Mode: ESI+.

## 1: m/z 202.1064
142.086:1.000 "C7H12NO2+"
125.059:0.522 "C7H9O2+"
202.106:0.522 "C9H16NO4+ (precursor)"
110.059:0.463 "C6H8NO+"
84.044:0.452 "C4H6NO+"
99.044:0.432 "C5H7O2+"
152.070:0.395 "C8H10NO2+"
100.075:0.329 "C5H10NO+"
75.044:0.322 "C3H7O2+"
97.064:0.283 "C6H9O+"
124.075:0.236 "C7H10NO+"
184.096:0.222 "C9H14NO3+"
83.049:0.199 "C5H7O+"
128.070:0.176 "C6H10NO2+"
60.044:0.168 "C2H6NO+"
59.049:0.160 "C3H7O+"
98.060:0.157 "C5H8NO+"
82.065:0.152 "C5H8N+"
72.044:0.149 "C3H6NO+"
126.054:0.145 "C6H8NO2+"
86.060:0.143 "C4H8NO+"
113.059:0.123 "C6H9O2+"
ID: Ion formula C9H16NO4+; adduct and structure open. Eluted at 104 s.

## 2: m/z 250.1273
158.080:1.000 "C7H12NO3+"
200.091:0.950 "C9H14NO4+"
182.080:0.773 "C9H12NO3+"
126.054:0.609 "C6H8NO2+"
140.070:0.536 "C7H10NO2+"
218.101:0.443 "C9H16NO5+"
141.054:0.315 "C7H9O3+"
98.060:0.306 "C5H8NO+"
84.044:0.233 "C4H6NO+"
130.086:0.170 "C6H12NO2+"
108.044:0.152 "C6H6NO+"
144.065:0.131 "C6H10NO3+"
75.044:0.116 "C3H7O2+"
109.028:0.114 "C6H5O2+"
138.054:0.101 "C7H8NO2+"
232.096:0.083
232.134:0.082
188.125:0.081
200.070:0.078
176.106:0.077
112.075:0.072 "C6H10NO+"
226.922:0.069
ID: C10H20NO6+; most likely C10H19NO6 as [M+H]+. No structure assigned. Likely class: Organooxygen compounds. Eluted at 106 s.

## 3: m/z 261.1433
170.080:1.000 "C8H12NO3+"
229.117:0.738 "C10H17N2O4+"
243.133:0.565 "C11H19N2O4+"
111.044:0.383 "C6H7O2+"
183.112:0.321 "C9H15N2O2+"
128.070:0.308 "C6H10NO2+"
84.044:0.302 "C4H6NO+"
98.060:0.294 "C5H8NO+"
126.054:0.283 "C6H8NO2+"
197.128:0.260 "C10H17N2O2+"
243.111:0.163
118.086:0.161 "C5H12NO2+"
110.059:0.158 "C6H8NO+"
116.070:0.150 "C5H10NO2+"
83.049:0.150 "C5H7O+"
169.096:0.148 "C8H13N2O2+"
152.070:0.146 "C8H10NO2+"
86.096:0.138 "C5H12N+"
60.044:0.121 "C2H6NO+"
215.119:0.108
211.108:0.101
72.080:0.098 "C4H10N+"
ID: Ion formula C11H21N2O5+; adduct and structure open. Eluted at 106 s.

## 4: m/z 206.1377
88.075:1.000 "C4H10NO+"
132.101:0.835 "C6H14NO2+"
206.137:0.286 "C9H20NO4+ (precursor)"
113.059:0.222 "C6H9O2+"
174.113:0.090
74.060:0.062 "C3H8NO+"
99.044:0.060 "C5H7O2+"
73.052:0.052
71.049:0.051 "C4H7O+"
118.086:0.046 "C5H12NO2+"
98.060:0.044 "C5H8NO+"
100.075:0.043 "C5H10NO+"
102.054:0.035
146.081:0.032
60.044:0.028
59.049:0.027
188.104:0.026
104.070:0.026
69.070:0.022
81.033:0.021
129.090:0.019
188.069:0.018
ID: Ion formula C9H20NO4+; adduct and structure open. Eluted at 106 s.

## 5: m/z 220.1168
170.080:1.000 "C8H12NO3+"
112.075:0.610 "C6H10NO+"
128.070:0.590 "C6H10NO2+"
111.043:0.483 "C6H7O2+"
126.054:0.307 "C6H8NO2+"
188.091:0.264 "C8H14NO4+"
84.044:0.233 "C4H6NO+"
156.101:0.228 "C8H14NO2+"
175.086:0.228
83.049:0.227 "C5H7O+"
60.044:0.173 "C2H6NO+"
110.059:0.160 "C6H8NO+"
86.060:0.109 "C4H8NO+"
152.070:0.098 "C8H10NO2+"
82.065:0.093 "C5H8N+"
188.127:0.090
88.075:0.082 "C4H10NO+"
101.059:0.078 "C5H9O2+"
98.060:0.078 "C5H8NO+"
156.065:0.077 "C7H10NO3+"
132.101:0.076 "C6H14NO2+"
100.075:0.069 "C5H10NO+"
ID: C9H18NO5+; most likely C9H17NO5 as [M+H]+. No structure assigned. Likely class: Organooxygen compounds. Eluted at 107 s.

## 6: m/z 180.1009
180.100:1.000 "C10H14NO2+ (precursor)"
148.075:0.858 "C9H10NO+"
121.064:0.207 "C8H9O+"
60.080:0.117 "C3H10N+"
120.080:0.105 "C8H10N+"
91.054:0.099 "C7H7+"
162.054:0.072
162.091:0.061 "C10H12NO+"
163.038:0.061
121.028:0.060 "C7H5O2+"
60.055:0.052
152.070:0.043 "C8H10NO2+"
111.968:0.041
105.033:0.040 "C7H5O+"
96.080:0.030
174.984:0.024
103.054:0.023
162.127:0.023
138.091:0.021
129.978:0.019
134.096:0.018
137.082:0.017
ID: C10H14NO2+; most likely C10H13NO2 as [M+H]+. No structure assigned. Eluted at 108 s.

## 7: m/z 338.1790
306.153:1.000 "C13H24NO7+"
160.096:0.821 "C7H14NO3+"
144.101:0.503 "C7H14NO2+"
320.170:0.464
130.086:0.276 "C6H12NO2+"
101.059:0.238 "C5H9O2+"
98.060:0.234 "C5H8NO+"
88.075:0.207 "C4H10NO+"
87.044:0.205 "C4H7O2+"
74.060:0.197 "C3H8NO+"
320.117:0.195
321.106:0.188
288.143:0.175 "C13H22NO6+"
116.070:0.171 "C5H10NO2+"
293.109:0.166
110.060:0.162 "C6H8NO+"
58.065:0.140 "C3H8N+"
146.080:0.137 "C6H12NO3+"
127.038:0.133 "C6H7O3+"
112.075:0.127 "C6H10NO+"
321.143:0.123
142.086:0.119 "C7H12NO2+"
ID: Ion formula C14H28NO8+; adduct and structure open. Likely class: Organooxygen compounds. Eluted at 109 s.

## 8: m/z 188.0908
128.070:1.000 "C6H10NO2+"
111.043:0.862 "C6H7O2+"
170.080:0.729 "C8H12NO3+"
84.044:0.582 "C4H6NO+"
83.049:0.579 "C5H7O+"
126.054:0.447 "C6H8NO2+"
60.044:0.269 "C2H6NO+"
110.059:0.255 "C6H8NO+"
82.065:0.158 "C5H8N+"
86.060:0.143 "C4H8NO+"
152.070:0.137 "C8H10NO2+"
98.060:0.123 "C5H8NO+"
188.091:0.115 "C8H14NO4+ (precursor)"
129.054:0.073 "C6H9O3+"
146.080:0.070 "C6H12NO3+"
100.075:0.058 "C5H10NO+"
88.039:0.057 "C3H6NO2+"
112.075:0.046 "C6H10NO+"
156.065:0.036
114.055:0.036
124.075:0.036
85.028:0.035
ID: Ion formula C8H14NO4+; adduct and structure open. Likely class: Organooxygen compounds. Possibly formed in the source. Eluted at 109 s.

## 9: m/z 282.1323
282.133:1.000 "C14H20NO5+ (precursor)"
236.127:0.234 "C13H18NO3+"
224.090:0.106 "C11H14NO4+"
178.085:0.094 "C10H12NO2+"
74.023:0.087 "C2H4NO2+"
197.044:0.083 "C9H9O5+"
151.075:0.076 "C9H11O2+"
194.117:0.074 "C11H16NO2+"
149.095:0.061 "C10H13O+"
215.054:0.059
127.038:0.058 "C6H7O3+"
264.122:0.050 "C14H18NO4+"
191.105:0.043 "C12H15O2+"
240.121:0.043 "C12H18NO4+"
222.111:0.031 "C12H16NO3+"
246.131:0.029
265.118:0.026
264.085:0.026
169.048:0.024 "C8H9O4+"
264.144:0.024
218.115:0.024
160.075:0.024 "C10H10NO+"
ID: C14H20NO5+; most likely C14H19NO5 as [M+H]+. No structure assigned. Eluted at 110 s.
Candidates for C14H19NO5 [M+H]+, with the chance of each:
- CC(=O)C=CC=C(C)C1CNC(C(=O)O)C1CC(=O)O (in silico) (22%)
- not listed (78%)

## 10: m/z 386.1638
155.033:1.000 "C7H7O4+"
173.044:0.493 "C7H9O5+"
113.023:0.204 "C5H5O3+"
191.054:0.204 "C7H11O6+"
85.028:0.172 "C4H5O2+"
111.043:0.127 "C6H7O2+"
127.039:0.087 "C6H7O3+"
83.049:0.078 "C5H7O+"
87.044:0.075 "C4H7O2+"
159.028:0.070 "C6H7O5+"
131.033:0.070 "C5H7O4+"
99.043:0.066 "C5H7O2+"
129.054:0.061 "C6H9O3+"
145.049:0.059 "C6H9O4+"
369.116:0.058
351.106:0.052
141.018:0.049 "C6H5O4+"
97.028:0.047 "C5H5O2+"
187.059:0.044 "C8H11O5+"
75.044:0.037
301.090:0.034
283.079:0.034
ID: C14H28NO11+; most likely C14H24O11 as [M+NH4]+. No structure assigned. Likely class: Organooxygen compounds. Eluted at 110 s.

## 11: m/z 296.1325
187.059:1.000 "C8H11O5+"
127.038:0.671 "C6H7O3+"
88.039:0.634
97.028:0.603 "C5H5O2+"
236.127:0.346
219.085:0.337 "C9H15O6+"
238.106:0.328
99.044:0.186 "C5H7O2+"
247.080:0.153 "C10H15O7+"
109.028:0.151 "C6H5O2+"
178.085:0.146 "C10H12NO2+"
169.048:0.126 "C8H9O4+"
141.054:0.125 "C7H9O3+"
194.116:0.113
254.136:0.110
148.042:0.108
278.139:0.103
151.075:0.084 "C9H11O2+"
278.174:0.083
103.038:0.083 "C4H7O3+"
69.033:0.079 "C4H5O+"
229.069:0.079 "C10H13O6+"
ID: Ion formula C11H22NO8+; adduct and structure open. Eluted at 110 s.

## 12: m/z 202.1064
140.070:1.000 "C7H10NO2+"
98.060:0.769 "C5H8NO+"
84.044:0.533 "C4H6NO+"
75.044:0.381 "C3H7O2+"
126.054:0.283 "C6H8NO2+"
202.106:0.228 "C9H16NO4+ (precursor)"
99.044:0.215 "C5H7O2+"
142.086:0.192 "C7H12NO2+"
111.043:0.186 "C6H7O2+"
128.070:0.169 "C6H10NO2+"
83.049:0.146 "C5H7O+"
110.059:0.116 "C6H8NO+"
170.080:0.110 "C8H12NO3+"
60.044:0.107 "C2H6NO+"
85.028:0.090 "C4H5O2+"
125.059:0.076 "C7H9O2+"
124.075:0.074 "C7H10NO+"
143.070:0.073 "C7H11O3+"
101.059:0.069 "C5H9O2+"
184.096:0.066 "C9H14NO3+"
100.075:0.064 "C5H10NO+"
188.010:0.056
ID: Ion formula C9H16NO4+; adduct and structure open. Eluted at 111 s.

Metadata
Source given for the study: environmental samples
Study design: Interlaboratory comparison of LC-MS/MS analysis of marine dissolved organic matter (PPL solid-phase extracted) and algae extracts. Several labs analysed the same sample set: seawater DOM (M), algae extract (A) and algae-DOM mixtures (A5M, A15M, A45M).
This injection: extract: PPL solid-phase extraction; material: algae extract 5% in marine DOM; method: laboratory 30
Title: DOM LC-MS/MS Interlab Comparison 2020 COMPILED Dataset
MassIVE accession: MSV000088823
